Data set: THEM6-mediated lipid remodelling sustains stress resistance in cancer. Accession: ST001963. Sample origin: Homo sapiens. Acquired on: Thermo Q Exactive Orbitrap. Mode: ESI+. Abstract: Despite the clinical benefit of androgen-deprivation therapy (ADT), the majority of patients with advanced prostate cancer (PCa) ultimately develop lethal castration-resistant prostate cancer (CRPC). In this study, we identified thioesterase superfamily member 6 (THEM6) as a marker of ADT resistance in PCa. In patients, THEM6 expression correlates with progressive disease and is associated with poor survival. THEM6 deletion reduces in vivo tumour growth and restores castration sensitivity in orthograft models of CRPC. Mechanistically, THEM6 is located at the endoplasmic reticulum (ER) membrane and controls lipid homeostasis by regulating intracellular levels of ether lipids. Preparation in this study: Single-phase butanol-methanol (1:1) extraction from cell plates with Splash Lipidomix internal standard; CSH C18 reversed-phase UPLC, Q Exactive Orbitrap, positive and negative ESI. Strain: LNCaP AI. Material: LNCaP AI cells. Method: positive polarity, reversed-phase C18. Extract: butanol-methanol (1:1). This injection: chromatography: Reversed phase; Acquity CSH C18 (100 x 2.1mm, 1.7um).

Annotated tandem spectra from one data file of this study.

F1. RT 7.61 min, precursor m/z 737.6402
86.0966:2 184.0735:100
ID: Unassigned.

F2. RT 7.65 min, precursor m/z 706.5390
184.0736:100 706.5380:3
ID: Likely formula C38H76NO8P ([M+H]+, ion C38H77NO8P+).
Assigned peaks: 184.0736 C5H15NO4P+; 706.5380 C38H77NO8P+ (precursor)

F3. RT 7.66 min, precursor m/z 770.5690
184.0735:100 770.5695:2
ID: Likely formula C43H80NO8P ([M+H]+, ion C43H81NO8P+).
Assigned peaks: 184.0735 C5H15NO4P+; 770.5695 C43H81NO8P+ (precursor)

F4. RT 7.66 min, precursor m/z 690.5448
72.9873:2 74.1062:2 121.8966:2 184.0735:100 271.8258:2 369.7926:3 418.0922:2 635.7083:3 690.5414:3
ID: Level 3: PC O-30:1 | C38H76NO7P | [M+H]+.
Assigned peaks: 184.0735 C5H15NO4P+; 690.5414 C38H77NO7P+ (precursor)

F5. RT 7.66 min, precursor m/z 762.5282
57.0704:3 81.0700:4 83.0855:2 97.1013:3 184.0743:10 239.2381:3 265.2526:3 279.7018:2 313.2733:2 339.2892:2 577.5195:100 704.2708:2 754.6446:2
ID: Fragments are those of a phosphatidylserine. Mass fits PS 34:1, C40H76NO10P, as [M+H]+.
Assigned peaks: 577.5195 C37H69O4+

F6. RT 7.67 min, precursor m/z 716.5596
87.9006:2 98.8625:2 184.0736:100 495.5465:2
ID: ether phosphatidylcholine; PC O-32:2; C40H78NO7P; [M+H]+.
Assigned peaks: 184.0736 C5H15NO4P+

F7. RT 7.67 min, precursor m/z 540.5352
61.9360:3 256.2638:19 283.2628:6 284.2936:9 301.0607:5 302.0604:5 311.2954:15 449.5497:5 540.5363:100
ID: Composition C34H70NO3+; not identified further.
Assigned peaks: 256.2638 C16H34NO+; 283.2628 C18H35O2+; 284.2936 C18H38NO+; 311.2954 C20H39O2+; 540.5363 C34H70NO3+ (precursor)

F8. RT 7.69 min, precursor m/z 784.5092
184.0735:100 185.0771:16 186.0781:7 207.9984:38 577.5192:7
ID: Composition C40H76NNaO10P+; not identified further. Class: Glycerophospholipids. This ion alone may not settle the call.
Assigned peaks: 207.9984 C3H8NNaO6P+

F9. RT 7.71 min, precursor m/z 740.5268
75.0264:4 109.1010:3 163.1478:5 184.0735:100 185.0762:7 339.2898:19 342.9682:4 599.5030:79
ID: Composition C41H75NO8P+; not identified further.
Assigned peaks: 163.1478 C12H19+; 184.0735 C5H15NO4P+; 339.2898 C21H39O3+; 599.5030 C39H67O4+

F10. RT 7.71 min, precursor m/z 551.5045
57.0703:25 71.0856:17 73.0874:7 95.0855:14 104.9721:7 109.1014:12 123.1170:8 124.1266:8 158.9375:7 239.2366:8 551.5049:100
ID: Composition C35H67O4+; not identified further.
Assigned peaks: 57.0703 C4H9+; 71.0856 C5H11+; 95.0855 C7H11+; 109.1014 C8H13+; 123.1170 C9H15+; 239.2366 C16H31O+; 551.5049 C35H67O4+ (precursor)

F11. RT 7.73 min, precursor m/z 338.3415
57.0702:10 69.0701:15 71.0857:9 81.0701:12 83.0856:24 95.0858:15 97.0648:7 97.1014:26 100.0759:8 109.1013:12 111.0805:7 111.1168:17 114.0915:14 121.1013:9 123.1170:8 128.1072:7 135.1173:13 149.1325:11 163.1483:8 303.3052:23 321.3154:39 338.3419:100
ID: Lipid FA 22:1 amide (C22H43NO, [M+H]+), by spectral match.
Assigned peaks: 57.0702 C4H9+; 69.0701 C5H9+; 71.0857 C5H11+; 81.0701 C6H9+; 83.0856 C6H11+; 95.0858 C7H11+; 97.0648 C6H9O+; 97.1014 C7H13+; 100.0759 C5H10NO+; 109.1013 C8H13+; 111.0805 C7H11O+; 111.1168 C8H15+; 114.0915 C6H12NO+; 121.1013 C9H13+; 123.1170 C9H15+; 128.1072 C7H14NO+; 135.1173 C10H15+; 149.1325 C11H17+; 163.1483 C12H19+; 303.3052 C22H39+ (loss of H2O + NH3); 321.3154 C22H41O+ (loss of NH3); 338.3419 C22H44NO+ (precursor)

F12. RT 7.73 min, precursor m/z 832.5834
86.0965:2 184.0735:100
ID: PC 40:7, C48H82NO8P, [M+H]+; phosphatidylcholine by its class-specific fragments.
Assigned peaks: 184.0735 C5H15NO4P+

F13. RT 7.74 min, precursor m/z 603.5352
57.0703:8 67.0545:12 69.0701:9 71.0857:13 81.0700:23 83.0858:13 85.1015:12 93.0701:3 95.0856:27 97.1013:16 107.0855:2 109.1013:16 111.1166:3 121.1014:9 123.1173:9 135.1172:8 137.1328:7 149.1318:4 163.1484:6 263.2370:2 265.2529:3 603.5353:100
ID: Composition C39H71O4+; not identified further. Class: Glycerolipids.
Assigned peaks: 57.0703 C4H9+; 67.0545 C5H7+; 69.0701 C5H9+; 71.0857 C5H11+; 81.0700 C6H9+; 83.0858 C6H11+; 85.1015 C6H13+; 93.0701 C7H9+; 95.0856 C7H11+; 97.1013 C7H13+; 107.0855 C8H11+; 109.1013 C8H13+; 111.1166 C8H15+; 121.1014 C9H13+; 123.1173 C9H15+; 135.1172 C10H15+; 137.1328 C10H17+; 149.1318 C11H17+; 163.1484 C12H19+; 263.2370 C18H31O+; 265.2529 C18H33O+; 603.5353 C39H71O4+ (precursor)

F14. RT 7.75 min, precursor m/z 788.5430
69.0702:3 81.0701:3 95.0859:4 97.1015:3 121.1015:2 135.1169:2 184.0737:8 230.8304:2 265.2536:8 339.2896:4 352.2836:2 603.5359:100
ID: phosphatidylserine; PS 36:2; C42H78NO10P; [M+H]+.
Assigned peaks: 265.2536 C18H33O+; 339.2896 C21H39O3+; 603.5359 C39H71O4+

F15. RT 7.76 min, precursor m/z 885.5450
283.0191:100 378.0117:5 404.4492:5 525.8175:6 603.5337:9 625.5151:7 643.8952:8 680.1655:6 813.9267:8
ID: Likely formula C45H83O13P ([M+Na]+, ion C45H83NaO13P+).
Assigned peaks: 283.0191 C6H13NaO9P+

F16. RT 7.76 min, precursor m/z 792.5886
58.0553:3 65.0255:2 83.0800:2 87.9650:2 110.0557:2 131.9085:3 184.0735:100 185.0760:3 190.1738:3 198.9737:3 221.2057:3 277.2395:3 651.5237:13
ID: Lipid: PC O-38:6 (C46H82NO7P, [M+H]+).
Assigned peaks: 184.0735 C5H15NO4P+

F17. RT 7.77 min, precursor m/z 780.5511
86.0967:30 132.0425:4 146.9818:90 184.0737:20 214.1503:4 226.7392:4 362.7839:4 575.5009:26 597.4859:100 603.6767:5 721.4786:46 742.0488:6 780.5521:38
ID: Likely formula C42H80NO8P ([M+Na]+, ion C42H80NNaO8P+).
Assigned peaks: 86.0967 C5H12N+; 146.9818 C2H5NaO4P+; 721.4786 C39H71NaO8P+ (loss of C3H9N); 780.5521 C42H80NNaO8P+ (precursor)

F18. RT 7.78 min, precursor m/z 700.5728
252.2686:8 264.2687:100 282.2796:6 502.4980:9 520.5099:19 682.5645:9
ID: Fragments are those of a hexosylceramide. Mass fits HexCer 18:1;O2/16:0, C40H77NO8, as [M+H]+.
Assigned peaks: 252.2686 C17H34N+; 264.2687 C18H34N+; 282.2796 C18H36NO+; 502.4980 C34H64NO+; 520.5099 C34H66NO2+; 682.5645 C40H76NO7+ (loss of H2O)

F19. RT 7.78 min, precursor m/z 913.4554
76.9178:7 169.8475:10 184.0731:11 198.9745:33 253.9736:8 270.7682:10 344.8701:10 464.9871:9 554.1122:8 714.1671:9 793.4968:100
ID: Not annotated.

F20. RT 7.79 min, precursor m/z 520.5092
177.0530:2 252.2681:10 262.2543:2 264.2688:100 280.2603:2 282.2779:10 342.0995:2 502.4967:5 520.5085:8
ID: Composition C34H66NO2+; not identified further.
Assigned peaks: 252.2681 C17H34N+; 264.2688 C18H34N+; 282.2779 C18H36NO+; 502.4967 C34H64NO+ (loss of H2O); 520.5085 C34H66NO2+ (precursor)
